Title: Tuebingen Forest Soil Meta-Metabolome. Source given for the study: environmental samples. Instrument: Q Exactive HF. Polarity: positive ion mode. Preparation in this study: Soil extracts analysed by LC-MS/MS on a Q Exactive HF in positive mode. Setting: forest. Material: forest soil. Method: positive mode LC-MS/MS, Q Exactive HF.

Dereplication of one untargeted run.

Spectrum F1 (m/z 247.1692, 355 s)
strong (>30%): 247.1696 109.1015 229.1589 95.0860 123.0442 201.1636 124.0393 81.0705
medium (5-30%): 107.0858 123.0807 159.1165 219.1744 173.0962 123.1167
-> Peaks explained: 229.1589 C16H21O+, 109.1015 C8H13+, 95.0860 C7H11+. Composition C16H23O2+; not identified further. Possibly formed in the source. Confidence 1.00.

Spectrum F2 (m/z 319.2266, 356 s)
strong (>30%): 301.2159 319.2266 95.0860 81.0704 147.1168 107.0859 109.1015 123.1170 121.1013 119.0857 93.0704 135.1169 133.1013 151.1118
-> Fragment formulas: 301.2159 C20H29O2+, 95.0860 C7H11+, 81.0704 C6H9+. Composition C20H31O3+; not identified further. Confidence 1.00.

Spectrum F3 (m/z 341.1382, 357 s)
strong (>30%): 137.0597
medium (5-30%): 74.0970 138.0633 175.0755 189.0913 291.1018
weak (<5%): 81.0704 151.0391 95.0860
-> Main product ions: 291.1018 C19H15O3+, 189.0913 C12H13O2+, 175.0755 C11H11O2+, 137.0597 C8H9O2+. Composition C20H21O5+; not identified further. Confidence 1.00.

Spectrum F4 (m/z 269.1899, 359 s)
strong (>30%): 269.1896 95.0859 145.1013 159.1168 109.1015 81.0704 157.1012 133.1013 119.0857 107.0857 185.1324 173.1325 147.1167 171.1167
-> Peaks explained: 109.1015 C8H13+, 95.0859 C7H11+. Composition C19H25O+; not identified further. Confidence 1.00.

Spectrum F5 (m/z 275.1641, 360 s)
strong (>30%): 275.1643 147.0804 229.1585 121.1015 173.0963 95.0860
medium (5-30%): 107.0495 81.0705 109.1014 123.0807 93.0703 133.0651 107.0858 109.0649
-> Assigned ions: 229.1585 C16H21O+, 173.0963 C12H13O+, 147.0804 C10H11O+, 95.0860 C7H11+. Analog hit: 7-ethenyl-1,4a,7-trimethyl-6-oxo-2,3,4,8,8a,9,10,10a-octahydrophenanthrene-1-carboxylic acid | C=CC1(C)CC2CCC3C(C)(C(=O)O)CCCC3(C)C2=CC1=O | [M+H]+ | delta -42.0470 | -C3H6. So [M+H]+ of C17H22O3. The formula is firmer than the structure.

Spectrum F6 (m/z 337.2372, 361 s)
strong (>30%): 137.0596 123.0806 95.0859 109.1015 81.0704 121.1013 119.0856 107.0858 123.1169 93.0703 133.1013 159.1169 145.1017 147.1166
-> Fragments: 137.0596 C8H9O2+, 123.0806 C8H11O+, 109.1015 C8H13+, 95.0859 C7H11+. Composition C20H33O4+; not identified further. Confidence 1.00.

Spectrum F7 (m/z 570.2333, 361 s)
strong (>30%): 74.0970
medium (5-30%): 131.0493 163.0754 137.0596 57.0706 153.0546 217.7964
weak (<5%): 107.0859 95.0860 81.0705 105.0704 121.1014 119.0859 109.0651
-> Unassigned.

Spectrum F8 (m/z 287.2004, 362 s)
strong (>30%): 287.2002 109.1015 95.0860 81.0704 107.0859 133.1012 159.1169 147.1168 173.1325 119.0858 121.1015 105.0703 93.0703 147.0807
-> Assigned ions: 109.1015 C8H13+, 95.0860 C7H11+, 81.0704 C6H9+. Composition C19H27O2+; not identified further. Confidence 1.00.

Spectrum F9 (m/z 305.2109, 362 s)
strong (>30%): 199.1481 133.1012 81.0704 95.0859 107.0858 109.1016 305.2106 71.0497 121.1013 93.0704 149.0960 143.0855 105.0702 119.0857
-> Fragments: 199.1481 C15H19+, 107.0858 C8H11+, 95.0859 C7H11+, 81.0704 C6H9+. Ion C19H29O3+, likely [M+H]+ of C19H28O3; structure open. Confidence 0.91.

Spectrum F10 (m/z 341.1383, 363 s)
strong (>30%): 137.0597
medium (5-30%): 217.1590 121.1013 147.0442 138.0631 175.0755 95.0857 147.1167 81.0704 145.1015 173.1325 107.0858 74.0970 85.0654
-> Fragment formulas: 175.0755 C11H11O2+, 147.0442 C9H7O2+, 137.0597 C8H9O2+. Composition C20H21O5+; not identified further. Confidence 1.00.

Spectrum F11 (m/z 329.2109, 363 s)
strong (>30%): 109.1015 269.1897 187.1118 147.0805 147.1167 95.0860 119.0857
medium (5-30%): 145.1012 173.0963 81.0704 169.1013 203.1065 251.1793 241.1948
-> Fragment formulas: 269.1897 C19H25O+, 187.1118 C13H15O+, 147.0805 C10H11O+, 109.1015 C8H13+. Composition C21H29O3+; not identified further. Confidence 1.00.

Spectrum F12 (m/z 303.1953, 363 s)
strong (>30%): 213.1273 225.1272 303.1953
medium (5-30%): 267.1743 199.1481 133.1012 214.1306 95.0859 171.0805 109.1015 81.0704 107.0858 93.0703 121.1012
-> Assigned ions: 267.1743 C19H23O+, 225.1272 C16H17O+, 213.1273 C15H17O+, 199.1481 C15H19+, 171.0805 C12H11O+, 95.0859 C7H11+. Composition C19H27O3+; not identified further. Confidence 0.99.

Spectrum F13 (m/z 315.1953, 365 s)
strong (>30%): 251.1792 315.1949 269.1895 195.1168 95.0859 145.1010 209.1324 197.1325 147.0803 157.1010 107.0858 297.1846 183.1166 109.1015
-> Fragment formulas: 269.1895 C19H25O+, 251.1792 C19H23+, 209.1324 C16H17+, 197.1325 C15H17+, 195.1168 C15H15+, 95.0859 C7H11+. Composition C20H27O3+; not identified further. Confidence 1.00.

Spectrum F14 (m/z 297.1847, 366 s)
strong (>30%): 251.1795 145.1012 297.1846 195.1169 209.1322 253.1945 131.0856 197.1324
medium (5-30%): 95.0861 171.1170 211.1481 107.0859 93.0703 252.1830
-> Main product ions: 253.1945 C19H25+, 251.1795 C19H23+, 209.1322 C16H17+, 195.1169 C15H15+. Composition C20H25O2+; not identified further. Likely class: Prenol lipids. Confidence 1.00.

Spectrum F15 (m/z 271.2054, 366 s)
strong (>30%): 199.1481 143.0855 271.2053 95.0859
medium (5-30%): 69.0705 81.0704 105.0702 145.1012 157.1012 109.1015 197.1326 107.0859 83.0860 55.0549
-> Fragments: 199.1481 C15H19+, 143.0855 C11H11+, 95.0859 C7H11+. Composition C19H27O+; not identified further. Confidence 1.00.

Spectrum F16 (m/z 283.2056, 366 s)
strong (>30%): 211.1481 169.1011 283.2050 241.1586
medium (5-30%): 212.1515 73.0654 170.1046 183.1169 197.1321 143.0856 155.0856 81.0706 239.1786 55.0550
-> Assigned ions: 241.1586 C17H21O+, 211.1481 C16H19+, 197.1321 C15H17+, 183.1169 C14H15+, 169.1011 C13H13+, 73.0654 C4H9O+. Composition C20H27O+; not identified further. Confidence 0.99.

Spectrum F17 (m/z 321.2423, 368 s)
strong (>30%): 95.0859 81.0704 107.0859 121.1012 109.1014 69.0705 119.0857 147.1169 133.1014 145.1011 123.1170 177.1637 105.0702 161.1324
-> Assigned ions: 109.1014 C8H13+, 107.0859 C8H11+, 95.0859 C7H11+, 81.0704 C6H9+. Composition C20H33O3+; not identified further. Confidence 1.00.

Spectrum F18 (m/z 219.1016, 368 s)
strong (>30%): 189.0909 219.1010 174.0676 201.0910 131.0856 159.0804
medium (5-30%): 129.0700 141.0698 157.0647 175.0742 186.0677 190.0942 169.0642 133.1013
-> Main product ions: 201.0910 C13H13O2+, 189.0909 C12H13O2+. Composition C13H15O3+; not identified further. Confidence 1.00.

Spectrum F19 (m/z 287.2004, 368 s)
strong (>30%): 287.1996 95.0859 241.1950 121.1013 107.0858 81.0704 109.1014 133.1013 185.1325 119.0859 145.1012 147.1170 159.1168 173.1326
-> Main product ions: 241.1950 C18H25+, 95.0859 C7H11+. Composition C19H27O2+; not identified further. Confidence 0.99.

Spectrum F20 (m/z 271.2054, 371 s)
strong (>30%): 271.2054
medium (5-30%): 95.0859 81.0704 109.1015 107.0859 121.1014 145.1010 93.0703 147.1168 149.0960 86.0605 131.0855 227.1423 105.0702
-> Peaks explained: 227.1423 C16H19O+, 109.1015 C8H13+, 107.0859 C8H11+, 95.0859 C7H11+, 93.0703 C7H9+, 81.0704 C6H9+. Composition C19H27O+; not identified further. Confidence 1.00.
